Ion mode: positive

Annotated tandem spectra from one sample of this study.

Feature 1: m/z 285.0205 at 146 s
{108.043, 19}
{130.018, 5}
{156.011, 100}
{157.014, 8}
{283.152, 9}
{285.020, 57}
Sulfachloropyridazine, Nc1ccc(S(=O)(=O)Nc2ccc(Cl)nn2)cc1; C10H9ClN4O2S, [M+H]+. No standard was run. Likely class: Benzene and substituted derivatives.
Peaks: 108.043 C6H6NO+ (loss of C4H4ClN3OS) | 156.011 C6H6NO2S+ (loss of C4H4ClN3) | 285.020 C10H10ClN4O2S+ (precursor)
Structure candidates for C10H9ClN4O2S [M+H]+, most likely first: Sulfachloropyridazine, Nc1ccc(S(=O)(=O)Nc2ccc(Cl)nn2)cc1 0.90 | Sulfaclozine, Nc1ccc(S(=O)(=O)Nc2cncc(Cl)n2)cc1 0.04 | other 0.06

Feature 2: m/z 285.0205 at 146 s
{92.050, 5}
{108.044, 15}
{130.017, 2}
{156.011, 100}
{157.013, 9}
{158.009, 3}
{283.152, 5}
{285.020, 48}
Sulfachloropyridazine, Nc1ccc(S(=O)(=O)Nc2ccc(Cl)nn2)cc1; C10H9ClN4O2S, [M+H]+. No standard was run.
Peaks: 92.050 C6H6N+ (loss of C4H4ClN3O2S) | 108.044 C6H6NO+ (loss of C4H4ClN3OS) | 156.011 C6H6NO2S+ (loss of C4H4ClN3) | 285.020 C10H10ClN4O2S+ (precursor)
Structure candidates for C10H9ClN4O2S [M+H]+, most likely first: Sulfachloropyridazine, Nc1ccc(S(=O)(=O)Nc2ccc(Cl)nn2)cc1 0.91 | Sulfaclozine, Nc1ccc(S(=O)(=O)Nc2cncc(Cl)n2)cc1 0.04 | other 0.05

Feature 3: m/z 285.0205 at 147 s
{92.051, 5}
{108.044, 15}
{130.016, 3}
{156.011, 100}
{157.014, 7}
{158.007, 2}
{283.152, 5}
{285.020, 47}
Sulfachloropyridazine, Nc1ccc(S(=O)(=O)Nc2ccc(Cl)nn2)cc1; C10H9ClN4O2S, [M+H]+. No standard was run.
Peaks: 108.044 C6H6NO+ (loss of C4H4ClN3OS) | 156.011 C6H6NO2S+ (loss of C4H4ClN3) | 285.020 C10H10ClN4O2S+ (precursor)
Structure candidates for C10H9ClN4O2S [M+H]+, most likely first: Sulfachloropyridazine, Nc1ccc(S(=O)(=O)Nc2ccc(Cl)nn2)cc1 0.91 | Sulfaclozine, Nc1ccc(S(=O)(=O)Nc2cncc(Cl)n2)cc1 0.04 | other 0.05

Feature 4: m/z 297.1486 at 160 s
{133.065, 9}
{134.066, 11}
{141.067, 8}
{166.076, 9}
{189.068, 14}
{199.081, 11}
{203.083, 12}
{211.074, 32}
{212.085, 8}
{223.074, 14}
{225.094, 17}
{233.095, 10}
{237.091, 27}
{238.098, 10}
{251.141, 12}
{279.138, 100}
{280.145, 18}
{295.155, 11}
Composition C19H21O3+; not identified further.
Peaks: 133.065 C9H9O+ (loss of C10H12O2) | 211.074 C14H11O2+ (loss of C5H10O) | 223.074 C15H11O2+ (loss of C4H10O) | 233.095 C17H13O+ (loss of C2H8O2) | 237.091 C16H13O2+ (loss of C3H8O) | 238.098 C16H14O2+• | 279.138 C19H19O2+ (loss of H2O) | 280.145 C19H20O2+•
Structure candidates for C19H20O3 [M+H]+, most likely first: Cryptotanshinone, CC1COC2=C1C(=O)C(=O)c1c2ccc2c1CCCC2(C)C 0.26 | CC1=COC2c3ccc4c(c3C(=O)C(=O)C12)CCCC4(C)C 0.04 | other 0.70

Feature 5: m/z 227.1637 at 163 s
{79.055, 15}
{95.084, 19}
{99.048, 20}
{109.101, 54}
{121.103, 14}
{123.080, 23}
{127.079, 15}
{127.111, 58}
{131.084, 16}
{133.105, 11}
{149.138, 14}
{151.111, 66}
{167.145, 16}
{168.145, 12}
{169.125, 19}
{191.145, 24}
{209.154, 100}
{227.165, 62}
Composition C13H23O3+; not identified further.
Peaks: 109.101 C8H13+ (loss of C5H10O3) | 123.080 C8H11O+ (loss of C5H12O2) | 127.111 C8H15O+ (loss of C5H8O2) | 151.111 C10H15O+ (loss of C3H8O2) | 209.154 C13H21O2+ (loss of H2O) | 227.165 C13H23O3+ (precursor)

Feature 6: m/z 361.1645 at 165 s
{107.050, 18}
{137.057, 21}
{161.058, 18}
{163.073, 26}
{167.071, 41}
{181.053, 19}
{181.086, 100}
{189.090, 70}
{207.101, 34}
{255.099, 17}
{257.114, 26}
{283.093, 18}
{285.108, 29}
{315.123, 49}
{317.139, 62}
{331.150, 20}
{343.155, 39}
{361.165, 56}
Composition C20H25O6+; not identified further.
Peaks: 107.050 C7H7O+ | 181.086 C10H13O3+ (loss of C10H12O3) | 189.090 C12H13O2+ (loss of C8H12O4) | 207.101 C12H15O3+ (loss of C8H10O3) | 315.123 C18H19O5+ (loss of C2H6O) | 317.139 C18H21O5+ (loss of C2H4O) | 361.165 C20H25O6+ (precursor)

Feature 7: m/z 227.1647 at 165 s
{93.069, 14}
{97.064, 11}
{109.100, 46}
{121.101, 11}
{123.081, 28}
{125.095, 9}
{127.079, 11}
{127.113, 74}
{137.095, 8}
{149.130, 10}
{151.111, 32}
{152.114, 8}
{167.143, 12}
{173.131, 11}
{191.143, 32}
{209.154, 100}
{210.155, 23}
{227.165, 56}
C13H23O3+; most likely C13H22O3 as [M+H]+. No structure assigned.
Peaks: 93.069 C7H9+ (loss of C6H14O3) | 97.064 C6H9O+ (loss of C7H14O2) | 109.100 C8H13+ (loss of C5H10O3) | 121.101 C9H13+ (loss of C4H10O3) | 123.081 C8H11O+ (loss of C5H12O2) | 125.095 C8H13O+ (loss of C5H10O2) | 151.111 C10H15O+ (loss of C3H8O2) | 167.143 C11H19O+ (loss of C2H4O2) | 191.143 C13H19O+ (loss of 2 H2O) | 209.154 C13H21O2+ (loss of H2O) | 227.165 C13H23O3+ (precursor)

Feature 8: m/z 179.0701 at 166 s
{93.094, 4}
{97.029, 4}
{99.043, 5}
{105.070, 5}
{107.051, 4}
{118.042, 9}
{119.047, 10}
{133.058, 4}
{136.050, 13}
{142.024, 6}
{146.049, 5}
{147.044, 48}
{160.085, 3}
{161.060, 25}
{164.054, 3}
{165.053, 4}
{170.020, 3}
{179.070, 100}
C10H11O3+; most likely C10H10O3 as [M+H]+. No structure assigned.
Peaks: 97.029 C5H5O2+ (loss of C5H6O) | 99.043 C5H7O2+ (loss of C5H4O) | 105.070 C8H9+ (loss of C2H2O3) | 147.044 C9H7O2+ (loss of CH4O) | 161.060 C10H9O2+ (loss of H2O) | 179.070 C10H11O3+ (precursor)
Structure candidates for C10H10O3 [M+H]+, most likely first: Coniferyl aldehyde, COc1cc(C=CC=O)ccc1O 0.35 | Methyl 4-hydroxycinnamate, COC(=O)C=Cc1ccc(O)cc1 0.12 | 3-(3-hydroxy-4-methoxyphenyl)prop-2-enal, COc1ccc(C=CC=O)cc1O 0.10 | other 0.43

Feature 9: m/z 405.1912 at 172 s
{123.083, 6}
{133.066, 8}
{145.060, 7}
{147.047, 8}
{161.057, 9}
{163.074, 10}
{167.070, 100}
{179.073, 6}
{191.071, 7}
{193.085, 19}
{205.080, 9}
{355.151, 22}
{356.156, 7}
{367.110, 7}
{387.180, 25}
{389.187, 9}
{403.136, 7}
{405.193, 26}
C22H29O7+; most likely C22H28O7 as [M+H]+. No structure assigned.
Peaks: 163.074 C10H11O2+ | 167.070 C9H11O3+ | 193.085 C11H13O3+ | 387.180 C22H27O6+ (loss of H2O) | 405.193 C22H29O7+ (precursor)
Structure candidates for C22H28O7 [M+H]+, most likely first: COc1cc(CCC(=O)CC(O)CCc2cc(OC)c(O)c(OC)c2)ccc1O 0.38 | COc1cc(CCC(=O)c2c(O)cc(O)c(CCC(C)C)c2O)cc(OC)c1O 0.04 | other 0.58

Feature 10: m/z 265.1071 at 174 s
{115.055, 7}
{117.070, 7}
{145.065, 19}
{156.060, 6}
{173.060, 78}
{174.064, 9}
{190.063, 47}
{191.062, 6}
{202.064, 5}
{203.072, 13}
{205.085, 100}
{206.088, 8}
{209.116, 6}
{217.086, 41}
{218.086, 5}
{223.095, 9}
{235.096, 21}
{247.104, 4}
Composition C14H17O5+; not identified further.
Peaks: 115.055 C9H7+ (loss of C5H10O5) | 117.070 C9H9+ (loss of C5H8O5) | 145.065 C10H9O+ (loss of C4H8O4) | 173.060 C11H9O2+ (loss of C3H8O3) | 190.063 C11H10O3+• | 205.085 C12H13O3+ (loss of C2H4O2) | 209.116 C12H17O3+ (loss of C2O2) | 217.086 C13H13O3+ (loss of CH4O2) | 235.096 C13H15O4+ (loss of CH2O)

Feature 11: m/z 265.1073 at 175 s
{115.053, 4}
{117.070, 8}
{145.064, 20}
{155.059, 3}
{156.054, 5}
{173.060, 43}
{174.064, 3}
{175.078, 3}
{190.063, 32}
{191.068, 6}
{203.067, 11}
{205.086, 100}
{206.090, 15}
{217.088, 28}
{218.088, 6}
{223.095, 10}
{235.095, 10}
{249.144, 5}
Composition C14H17O5+; not identified further.
Peaks: 117.070 C9H9+ (loss of C5H8O5) | 145.064 C10H9O+ (loss of C4H8O4) | 173.060 C11H9O2+ (loss of C3H8O3) | 190.063 C11H10O3+• | 205.086 C12H13O3+ (loss of C2H4O2) | 223.095 C12H15O4+ (loss of C2H2O) | 235.095 C13H15O4+ (loss of CH2O)

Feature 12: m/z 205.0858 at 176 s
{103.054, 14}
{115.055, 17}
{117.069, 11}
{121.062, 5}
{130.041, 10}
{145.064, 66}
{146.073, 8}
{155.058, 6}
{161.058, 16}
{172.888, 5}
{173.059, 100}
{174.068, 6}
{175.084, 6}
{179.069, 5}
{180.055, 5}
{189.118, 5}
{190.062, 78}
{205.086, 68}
Composition C12H13O3+; not identified further.
Peaks: 103.054 C8H7+ (loss of C4H6O3) | 117.069 C9H9+ (loss of C3H4O3) | 130.041 C9H6O+• | 145.064 C10H9O+ (loss of C2H4O2) | 173.059 C11H9O2+ (loss of CH4O) | 190.062 C11H10O3+• | 205.086 C12H13O3+ (precursor)

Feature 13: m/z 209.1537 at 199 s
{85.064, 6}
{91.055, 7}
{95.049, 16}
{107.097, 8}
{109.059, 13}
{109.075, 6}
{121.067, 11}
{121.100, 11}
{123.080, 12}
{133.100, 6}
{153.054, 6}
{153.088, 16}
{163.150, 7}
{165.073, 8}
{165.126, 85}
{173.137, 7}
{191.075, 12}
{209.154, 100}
Composition C13H21O2+; not identified further.
Peaks: 85.064 C5H9O+ (loss of C8H12O) | 91.055 C7H7+ (loss of C6H14O2) | 95.049 C6H7O+ (loss of C7H14O) | 123.080 C8H11O+ (loss of C5H10O) | 133.100 C10H13+ (loss of C3H8O2) | 165.126 C11H17O+ (loss of C2H4O) | 209.154 C13H21O2+ (precursor)
Structure candidates for C13H20O2 [M+H]+, most likely first: CC1=CC(=O)CC(C)(C)C1=CCC(C)O 0.15 | CC1=C2CCC3(OCCO3)C2(C)CCC1 0.03 | other 0.82

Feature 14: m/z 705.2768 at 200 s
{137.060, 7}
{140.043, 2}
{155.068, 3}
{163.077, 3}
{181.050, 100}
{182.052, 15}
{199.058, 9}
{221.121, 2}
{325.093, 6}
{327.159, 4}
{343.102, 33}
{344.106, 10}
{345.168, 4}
Composition C35H45O15+; not identified further.
Peaks: 137.060 C8H9O2+ | 181.050 C9H9O4+ | 343.102 C15H19O9+

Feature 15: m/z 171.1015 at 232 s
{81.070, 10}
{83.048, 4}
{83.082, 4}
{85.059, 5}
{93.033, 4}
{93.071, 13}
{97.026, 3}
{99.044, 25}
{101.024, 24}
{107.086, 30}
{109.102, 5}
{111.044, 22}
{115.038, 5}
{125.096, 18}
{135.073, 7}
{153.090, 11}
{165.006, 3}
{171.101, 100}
C9H15O3+; most likely C9H14O3 as [M+H]+. No structure assigned.
Peaks: 81.070 C6H9+ (loss of C3H6O3) | 83.048 C5H7O+ (loss of C4H8O2) | 93.033 C6H5O+ (loss of C3H10O2) | 93.071 C7H9+ (loss of C2H6O3) | 99.044 C5H7O2+ (loss of C4H8O) | 101.024 C4H5O3+ (loss of C5H10) | 107.086 C8H11+ (loss of CH2O2 + H2O) | 111.044 C6H7O2+ (loss of C3H8O) | 115.038 C5H7O3+ (loss of C4H8) | 125.096 C8H13O+ (loss of CH2O2) | 153.090 C9H13O2+ (loss of H2O) | 171.101 C9H15O3+ (precursor)

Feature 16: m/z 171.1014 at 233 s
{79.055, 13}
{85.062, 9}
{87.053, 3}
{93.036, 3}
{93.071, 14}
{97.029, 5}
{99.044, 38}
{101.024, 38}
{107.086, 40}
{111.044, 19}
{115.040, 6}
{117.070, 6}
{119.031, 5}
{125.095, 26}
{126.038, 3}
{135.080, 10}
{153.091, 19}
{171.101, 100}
C9H15O3+; most likely C9H14O3 as [M+H]+. No structure assigned.
Peaks: 79.055 C6H7+ (loss of C3H8O3) | 93.071 C7H9+ (loss of C2H6O3) | 97.029 C5H5O2+ (loss of C4H10O) | 99.044 C5H7O2+ (loss of C4H8O) | 107.086 C8H11+ (loss of CH2O2 + H2O) | 111.044 C6H7O2+ (loss of C3H8O) | 117.070 C9H9+ (loss of 3 H2O) | 135.080 C9H11O+ (loss of 2 H2O) | 153.091 C9H13O2+ (loss of H2O) | 171.101 C9H15O3+ (precursor)

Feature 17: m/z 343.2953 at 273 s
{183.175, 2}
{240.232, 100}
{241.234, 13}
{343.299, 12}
Composition C19H39N2O3+; not identified further.
Peaks: 240.232 C15H30NO+ (loss of C4H9NO2) | 343.299 C19H39N2O3+ (precursor)

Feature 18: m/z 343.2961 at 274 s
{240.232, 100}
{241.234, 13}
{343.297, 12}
Composition C19H39N2O3+; not identified further. Likely class: Carboxylic acids and derivatives.
Peaks: 240.232 C15H30NO+ (loss of C4H9NO2) | 343.297 C19H39N2O3+ (precursor)

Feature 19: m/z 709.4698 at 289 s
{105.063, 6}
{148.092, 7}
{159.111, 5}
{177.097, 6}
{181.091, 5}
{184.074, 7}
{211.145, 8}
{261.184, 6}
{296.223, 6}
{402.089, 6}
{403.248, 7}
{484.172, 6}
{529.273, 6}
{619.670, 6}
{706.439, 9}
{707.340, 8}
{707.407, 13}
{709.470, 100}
Not annotated.

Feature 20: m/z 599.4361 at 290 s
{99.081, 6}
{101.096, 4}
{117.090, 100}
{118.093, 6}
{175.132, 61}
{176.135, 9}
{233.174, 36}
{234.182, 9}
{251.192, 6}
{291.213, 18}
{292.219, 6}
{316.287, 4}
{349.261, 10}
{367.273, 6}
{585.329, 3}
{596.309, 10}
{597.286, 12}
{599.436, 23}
[M+H]+ of C30H62O11: PPG (10), CC(O)COC(C)COC(C)COC(C)COC(C)COC(C)COC(C)COC(C)COC(C)COC(C)CO, or an isomer much like it. Likely class: Organooxygen compounds.
Peaks: 99.081 C6H11O+ | 101.096 C6H13O+ | 117.090 C6H13O2+ | 175.132 C9H19O3+ | 233.174 C12H25O4+ | 599.436 C30H63O11+ (precursor)
Structure candidates for C30H62O11 [M+H]+, most likely first: PPG (10), CC(O)COC(C)COC(C)COC(C)COC(C)COC(C)COC(C)COC(C)COC(C)COC(C)CO 0.43 | CC(O)COC(C)COC(C)COC(C)COC(C)COCC(C)OCC(C)OCC(C)OCC(C)OCC(C)O 0.13 | other 0.44

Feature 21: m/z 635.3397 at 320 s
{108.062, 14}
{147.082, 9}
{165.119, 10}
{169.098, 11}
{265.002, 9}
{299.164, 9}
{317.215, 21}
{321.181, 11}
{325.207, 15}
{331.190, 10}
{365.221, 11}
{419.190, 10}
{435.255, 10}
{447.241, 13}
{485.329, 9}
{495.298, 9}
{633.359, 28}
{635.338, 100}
Unknown.

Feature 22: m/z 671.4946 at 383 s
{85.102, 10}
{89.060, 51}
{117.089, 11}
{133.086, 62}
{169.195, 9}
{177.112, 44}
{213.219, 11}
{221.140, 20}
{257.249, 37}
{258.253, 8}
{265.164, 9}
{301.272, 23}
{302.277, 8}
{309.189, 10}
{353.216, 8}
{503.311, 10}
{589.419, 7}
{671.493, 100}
C34H71O12+; most likely C34H70O12 as [M+H]+. No structure assigned.
Peaks: 89.060 C4H9O2+ | 133.086 C6H13O3+ | 169.195 C12H25+ | 177.112 C8H17O4+ | 265.164 C12H25O6+ | 301.272 C18H37O3+ | 353.216 C16H33O8+ | 671.493 C34H71O12+ (precursor)
Structure candidates for C34H70O12 [M+H]+, most likely first: CCCCCCCCCCCCOCCOCCOCCOCCOCCOCCOCCOCCOCCOCCOCCO 0.45 | other 0.55

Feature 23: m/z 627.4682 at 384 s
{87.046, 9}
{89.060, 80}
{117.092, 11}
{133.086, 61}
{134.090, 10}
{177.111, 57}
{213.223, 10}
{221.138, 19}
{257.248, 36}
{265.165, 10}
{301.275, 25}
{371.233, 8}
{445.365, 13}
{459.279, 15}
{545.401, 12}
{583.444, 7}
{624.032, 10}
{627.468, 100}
C32H67O11+; most likely C32H66O11 as [M+H]+. No structure assigned.
Peaks: 89.060 C4H9O2+ | 117.092 C6H13O2+ | 133.086 C6H13O3+ | 177.111 C8H17O4+ | 221.138 C10H21O5+ | 257.248 C16H33O2+ | 459.279 C20H43O11+ (loss of C12H24) | 545.401 C30H57O8+ (loss of C2H10O3) | 627.468 C32H67O11+ (precursor)
Structure candidates for C32H66O11 [M+H]+, most likely first: CCCCCCCCCCCCOCCOCCOCCOCCOCCOCCOCCOCCOCCOCCO 0.46 | other 0.54

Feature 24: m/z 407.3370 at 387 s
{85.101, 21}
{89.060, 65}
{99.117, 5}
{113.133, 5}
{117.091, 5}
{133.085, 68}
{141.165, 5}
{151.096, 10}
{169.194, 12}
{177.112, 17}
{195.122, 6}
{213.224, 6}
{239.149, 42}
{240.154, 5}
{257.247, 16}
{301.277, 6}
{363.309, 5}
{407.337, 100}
[M+H]+ of C22H46O6. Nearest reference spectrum Laureth-5, C(COCCO)OCCOCCOCCOCCCCCCCCCCCC; the fit is partial, so an isomer is as likely. Chain, branch and double-bond positions are not determined.
Peaks: 85.101 C6H13+ | 99.117 C7H15+ | 113.133 C8H17+ | 117.091 C6H13O2+ | 151.096 C6H15O4+ | 169.194 C12H25+ | 195.122 C8H19O5+ | 239.149 C10H23O6+ (loss of C12H24) | 407.337 C22H47O6+ (precursor)

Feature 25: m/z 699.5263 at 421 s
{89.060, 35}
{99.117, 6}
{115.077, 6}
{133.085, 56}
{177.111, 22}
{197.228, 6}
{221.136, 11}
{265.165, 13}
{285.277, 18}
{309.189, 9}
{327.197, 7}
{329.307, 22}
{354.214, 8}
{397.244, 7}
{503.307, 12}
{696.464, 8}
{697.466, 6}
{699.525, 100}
C36H75O12+; most likely C36H74O12 as [M+H]+. No structure assigned. Likely class: Organooxygen compounds.
Peaks: 89.060 C4H9O2+ | 99.117 C7H15+ | 133.085 C6H13O3+ | 177.111 C8H17O4+ | 265.165 C12H25O6+ | 285.277 C18H37O2+ | 309.189 C14H29O7+ | 397.244 C18H37O9+ | 503.307 C22H47O12+ (loss of C14H28) | 699.525 C36H75O12+ (precursor)
Structure candidates for C36H74O12 [M+H]+, most likely first: CCCCCCCCCCCCCCOCCOCCOCCOCCOCCOCCOCCOCCOCCOCCOCCO 0.47 | other 0.53

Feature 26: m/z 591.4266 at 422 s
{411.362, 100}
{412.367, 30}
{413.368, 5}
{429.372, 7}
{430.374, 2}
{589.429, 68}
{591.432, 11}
C35H59O7+; most likely C35H58O7 as [M+H]+. No structure assigned.
Peaks: 411.362 C29H47O+ (loss of C6H12O6) | 429.372 C29H49O2+ (loss of C6H10O5)
Structure candidates for C35H58O7 [M+H]+, most likely first: CCC(CCC(C)C1CCC2C3C(=O)C=C4CC(OC5OC(CO)C(O)C(O)C5O)CCC4(C)C3CCC12C)C(C)C 0.47 | other 0.53

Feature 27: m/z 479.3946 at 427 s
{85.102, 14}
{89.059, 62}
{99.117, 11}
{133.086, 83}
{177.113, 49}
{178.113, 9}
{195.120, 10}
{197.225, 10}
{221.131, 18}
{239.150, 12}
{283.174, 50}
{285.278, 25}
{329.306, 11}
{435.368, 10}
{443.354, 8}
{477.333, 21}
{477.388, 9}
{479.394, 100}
C26H55O7+; most likely C26H54O7 as [M+H]+. No structure assigned. Likely class: Organooxygen compounds.
Peaks: 85.102 C6H13+ | 99.117 C7H15+ | 197.225 C14H29+ | 283.174 C12H27O7+ (loss of C14H28) | 285.278 C18H37O2+ (loss of C8H18O5) | 329.306 C20H41O3+ (loss of C6H14O4) | 435.368 C24H51O6+ (loss of C2H4O)
Structure candidates for C26H54O7 [M+H]+, most likely first: 3,6,9,12,15,18-Hexaoxadotriacontan-1-ol, CCCCCCCCCCCCCCOCCOCCOCCOCCOCCOCCO 0.47 | other 0.53

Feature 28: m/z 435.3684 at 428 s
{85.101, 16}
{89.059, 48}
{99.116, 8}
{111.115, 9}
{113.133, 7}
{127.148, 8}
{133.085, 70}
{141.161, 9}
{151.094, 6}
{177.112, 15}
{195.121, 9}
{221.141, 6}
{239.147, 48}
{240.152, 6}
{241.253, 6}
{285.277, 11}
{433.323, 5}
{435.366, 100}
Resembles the [M+H]+ spectrum of Laureth-5 (CCCCCCCCCCCCOCCOCCOCCOCCOCCO, m/z 407.3367); the precursor differs by +C2H4. So [M+H]+ of C24H50O6. The formula is firmer than the structure.
Peaks: 85.101 C6H13+ | 99.116 C7H15+ | 113.133 C8H17+ | 127.148 C9H19+ | 239.147 C10H23O6+ (loss of C14H28) | 435.366 C24H51O6+ (precursor)

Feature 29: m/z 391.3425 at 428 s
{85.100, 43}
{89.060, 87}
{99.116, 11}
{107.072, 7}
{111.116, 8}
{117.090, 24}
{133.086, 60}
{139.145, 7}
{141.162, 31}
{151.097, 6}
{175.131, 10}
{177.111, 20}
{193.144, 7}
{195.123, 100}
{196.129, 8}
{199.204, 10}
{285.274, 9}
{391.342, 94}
C22H47O5+; most likely C22H46O5 as [M+H]+. No structure assigned.
Peaks: 85.100 C6H13+ | 99.116 C7H15+ | 111.116 C8H15+ | 151.097 C6H15O4+ | 195.123 C8H19O5+ (loss of C14H28) | 391.342 C22H47O5+ (precursor)
Structure candidates for C22H46O5 [M+H]+, most likely first: 2-[2-[2-(2-tetradecoxyethoxy)ethoxy]ethoxy]ethanol, CCCCCCCCCCCCCCOCCOCCOCCOCCO 0.48 | other 0.52
